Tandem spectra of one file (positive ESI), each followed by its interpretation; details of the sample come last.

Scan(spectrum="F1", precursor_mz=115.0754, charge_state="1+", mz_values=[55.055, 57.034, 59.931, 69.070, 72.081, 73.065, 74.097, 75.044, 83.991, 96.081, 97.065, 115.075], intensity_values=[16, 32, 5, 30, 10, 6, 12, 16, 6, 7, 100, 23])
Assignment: Likely formula C6H10O2 ([M+H]+, ion C6H11O2+). RT 10.8 min.
Fragment ions: m/z 55.055 C4H7+ loss of C2H4O2; m/z 57.034 C3H5O+ loss of C3H6O; m/z 69.070 C5H9+ loss of CH2O2; m/z 73.065 C4H9O+ loss of C2H2O; m/z 75.044 C3H7O2+ loss of C3H4; m/z 97.065 C6H9O+ loss of H2O; m/z 115.075 precursor
Candidates for C6H10O2 [M+H]+, with the chance of each: Hexane-2,5-dione, CC(=O)CCC(C)=O (0.19); 4-hydroxyhex-4-en-2-one, CC=C(O)CC(C)=O (0.08); 1-prop-1-en-2-yloxypropan-2-one, C=C(C)OCC(C)=O (0.04); none of these (0.69)

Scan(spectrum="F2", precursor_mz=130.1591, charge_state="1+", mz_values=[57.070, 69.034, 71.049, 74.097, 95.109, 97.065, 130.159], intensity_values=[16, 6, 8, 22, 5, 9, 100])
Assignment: Ion formula C8H20N+; adduct and structure open. Likely class: Organonitrogen compounds. RT 11.0 min.
Fragment ions: m/z 57.070 C4H9+ loss of C4H11N; m/z 74.097 C4H12N+ loss of C4H8; m/z 130.159 precursor

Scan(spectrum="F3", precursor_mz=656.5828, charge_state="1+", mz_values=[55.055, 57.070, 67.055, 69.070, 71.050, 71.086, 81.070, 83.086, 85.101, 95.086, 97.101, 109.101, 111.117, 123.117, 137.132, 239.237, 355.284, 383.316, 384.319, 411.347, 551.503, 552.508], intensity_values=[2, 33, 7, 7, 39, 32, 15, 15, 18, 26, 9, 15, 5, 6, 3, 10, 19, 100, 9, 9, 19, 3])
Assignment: Likely formula C39H74O6 ([M+NH4]+, ion C39H78NO6+). Likely class: Glycerolipids. RT 11.4 min.
Fragment ions: m/z 57.070 C4H9+; m/z 67.055 C5H7+; m/z 69.070 C5H9+; m/z 71.050 C4H7O+; m/z 71.086 C5H11+; m/z 81.070 C6H9+; m/z 83.086 C6H11+; m/z 85.101 C6H13+; m/z 95.086 C7H11+; m/z 97.101 C7H13+; m/z 109.101 C8H13+; m/z 111.117 C8H15+; m/z 123.117 C9H15+; m/z 239.237 C16H31O+; m/z 355.284 C21H39O4+; m/z 383.316 C23H43O4+; m/z 411.347 C25H47O4+; m/z 551.503 C35H67O4+

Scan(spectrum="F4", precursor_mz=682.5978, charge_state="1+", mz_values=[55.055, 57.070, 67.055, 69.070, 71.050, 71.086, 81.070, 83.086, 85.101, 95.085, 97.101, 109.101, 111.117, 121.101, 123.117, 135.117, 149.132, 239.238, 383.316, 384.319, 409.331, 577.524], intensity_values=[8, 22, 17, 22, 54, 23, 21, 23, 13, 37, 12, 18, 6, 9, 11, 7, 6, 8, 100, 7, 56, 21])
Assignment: Ion formula C41H80NO6+; adduct and structure open. Likely class: Glycerolipids. RT 11.4 min.
Fragment ions: m/z 55.055 C4H7+; m/z 57.070 C4H9+; m/z 67.055 C5H7+; m/z 69.070 C5H9+; m/z 71.050 C4H7O+; m/z 71.086 C5H11+; m/z 81.070 C6H9+; m/z 83.086 C6H11+; m/z 85.101 C6H13+; m/z 95.085 C7H11+; m/z 97.101 C7H13+; m/z 109.101 C8H13+; m/z 111.117 C8H15+; m/z 121.101 C9H13+; m/z 123.117 C9H15+; m/z 135.117 C10H15+; m/z 149.132 C11H17+; m/z 239.238 C16H31O+; m/z 383.316 C23H43O4+; m/z 409.331 C25H45O4+; m/z 577.524 C40H67NO+•

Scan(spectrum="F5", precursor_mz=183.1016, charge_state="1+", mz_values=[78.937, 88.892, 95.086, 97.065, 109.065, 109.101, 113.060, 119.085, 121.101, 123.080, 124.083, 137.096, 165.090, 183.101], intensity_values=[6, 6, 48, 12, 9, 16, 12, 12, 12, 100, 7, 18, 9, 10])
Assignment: Likely formula C10H14O3 ([M+H]+, ion C10H15O3+). RT 11.6 min.
Fragment ions: m/z 95.086 C7H11+ loss of C3H4O3; m/z 97.065 C6H9O+ loss of C4H6O2; m/z 109.065 C7H9O+ loss of C3H6O2; m/z 109.101 C8H13+ loss of C2H2O3; m/z 113.060 C6H9O2+ loss of C4H6O; m/z 119.085 C9H11+ loss of CH2O2 + H2O; m/z 121.101 C9H13+ loss of CH2O3; m/z 123.080 C8H11O+ loss of C2H4O2; m/z 137.096 C9H13O+ loss of CH2O2; m/z 165.090 C10H13O2+ loss of H2O; m/z 183.101 precursor

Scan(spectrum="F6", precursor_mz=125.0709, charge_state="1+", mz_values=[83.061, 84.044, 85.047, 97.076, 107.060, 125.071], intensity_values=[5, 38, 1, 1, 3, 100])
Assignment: Ion formula C6H9N2O+; adduct and structure open. RT 11.8 min.
Fragment ions: m/z 83.061 C4H7N2+ loss of C2H2O; m/z 84.044 C4H6NO+ loss of C2H3N; m/z 107.060 C6H7N2+ loss of H2O; m/z 125.071 precursor

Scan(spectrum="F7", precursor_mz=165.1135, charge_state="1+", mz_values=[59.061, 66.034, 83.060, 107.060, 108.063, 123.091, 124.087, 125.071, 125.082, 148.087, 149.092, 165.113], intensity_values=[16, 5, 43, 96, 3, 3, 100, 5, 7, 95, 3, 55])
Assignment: Ion formula C8H13N4+; adduct and structure open. RT 11.8 min.
Fragment ions: m/z 59.061 C2H7N2+; m/z 66.034 C4H4N+ loss of C4H9N3; m/z 83.060 C4H7N2+ loss of C4H6N2; m/z 107.060 C6H7N2+ loss of C2H6N2; m/z 124.087 C6H10N3+ loss of C2H3N; m/z 125.082 C5H9N4+ loss of C3H4; m/z 148.087 C8H10N3+ loss of NH3; m/z 165.113 precursor

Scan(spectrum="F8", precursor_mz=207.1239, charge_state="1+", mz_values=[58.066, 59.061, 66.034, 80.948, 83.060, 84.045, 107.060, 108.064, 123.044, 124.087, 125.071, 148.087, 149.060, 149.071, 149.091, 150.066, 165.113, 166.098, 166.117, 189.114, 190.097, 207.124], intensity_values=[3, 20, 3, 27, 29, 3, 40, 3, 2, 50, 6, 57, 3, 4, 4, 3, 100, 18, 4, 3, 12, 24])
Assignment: Likely formula C10H14N4O ([M+H]+, ion C10H15N4O+). RT 11.8 min.
Fragment ions: m/z 59.061 C2H7N2+; m/z 83.060 C4H7N2+; m/z 107.060 C6H7N2+; m/z 124.087 C6H10N3+ loss of C4H5NO; m/z 125.071 C6H9N2O+ loss of C4H6N2; m/z 148.087 C8H10N3+ loss of C2H5NO; m/z 165.113 C8H13N4+ loss of C2H2O; m/z 166.098 C8H12N3O+ loss of C2H3N; m/z 190.097 C10H12N3O+ loss of NH3; m/z 207.124 precursor

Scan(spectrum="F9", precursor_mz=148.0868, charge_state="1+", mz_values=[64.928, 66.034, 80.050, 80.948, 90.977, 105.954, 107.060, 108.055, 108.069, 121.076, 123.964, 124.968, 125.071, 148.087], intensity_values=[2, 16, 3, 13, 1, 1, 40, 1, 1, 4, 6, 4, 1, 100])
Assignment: Ion formula C8H10N3+; adduct and structure open. RT 11.8 min.
Fragment ions: m/z 66.034 C4H4N+ loss of C4H6N2; m/z 80.050 C5H6N+ loss of C3H4N2; m/z 107.060 C6H7N2+ loss of C2H3N; m/z 121.076 C7H9N2+ loss of HCN; m/z 148.087 precursor

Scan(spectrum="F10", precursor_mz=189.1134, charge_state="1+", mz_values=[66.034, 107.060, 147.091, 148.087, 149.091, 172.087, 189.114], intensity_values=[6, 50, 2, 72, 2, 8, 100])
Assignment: Ion formula C10H13N4+; adduct and structure open. RT 11.8 min.
Fragment ions: m/z 66.034 C4H4N+; m/z 107.060 C6H7N2+ loss of C4H6N2; m/z 148.087 C8H10N3+ loss of C2H3N; m/z 172.087 C10H10N3+ loss of NH3; m/z 189.114 precursor

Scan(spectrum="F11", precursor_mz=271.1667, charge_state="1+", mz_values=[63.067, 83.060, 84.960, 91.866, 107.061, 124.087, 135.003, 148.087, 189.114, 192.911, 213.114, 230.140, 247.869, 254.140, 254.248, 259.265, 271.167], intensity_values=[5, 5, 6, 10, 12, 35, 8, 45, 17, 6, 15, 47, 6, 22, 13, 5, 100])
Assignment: Tentative composition C14H19N6+. RT 11.8 min.
Fragment ions: m/z 83.060 C4H7N2+; m/z 107.061 C6H7N2+; m/z 124.087 C6H10N3+; m/z 148.087 C8H10N3+; m/z 189.114 C10H13N4+ loss of C4H6N2; m/z 213.114 C12H13N4+ loss of C2H6N2; m/z 230.140 C12H16N5+ loss of C2H3N; m/z 254.140 C14H16N5+ loss of NH3; m/z 271.167 precursor

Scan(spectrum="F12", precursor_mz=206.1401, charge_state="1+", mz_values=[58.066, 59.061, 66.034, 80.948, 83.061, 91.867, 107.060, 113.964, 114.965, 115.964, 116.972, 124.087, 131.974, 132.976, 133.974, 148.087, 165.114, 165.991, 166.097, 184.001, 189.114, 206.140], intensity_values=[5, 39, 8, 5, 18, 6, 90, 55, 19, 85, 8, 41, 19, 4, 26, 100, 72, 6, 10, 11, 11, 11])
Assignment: Ion formula C10H16N5+; adduct and structure open. RT 11.9 min.
Fragment ions: m/z 58.066 C3H8N+; m/z 59.061 C2H7N2+; m/z 66.034 C4H4N+; m/z 83.061 C4H7N2+; m/z 107.060 C6H7N2+ loss of C4H9N3; m/z 124.087 C6H10N3+ loss of C4H6N2; m/z 148.087 C8H10N3+ loss of C2H6N2; m/z 165.114 C8H13N4+ loss of C2H3N; m/z 189.114 C10H13N4+ loss of NH3; m/z 206.140 precursor

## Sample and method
Organism: Pseudomonas psychrophila
MS platform: Q Exactive
Preparation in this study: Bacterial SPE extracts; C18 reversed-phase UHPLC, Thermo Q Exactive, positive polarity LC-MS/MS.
Dose: 3 mM
Treatment: 3 mM iron added
Method: C18 RP, positive, Q Exactive
Dataset: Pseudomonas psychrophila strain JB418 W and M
Tags: bacteria, cheese culture
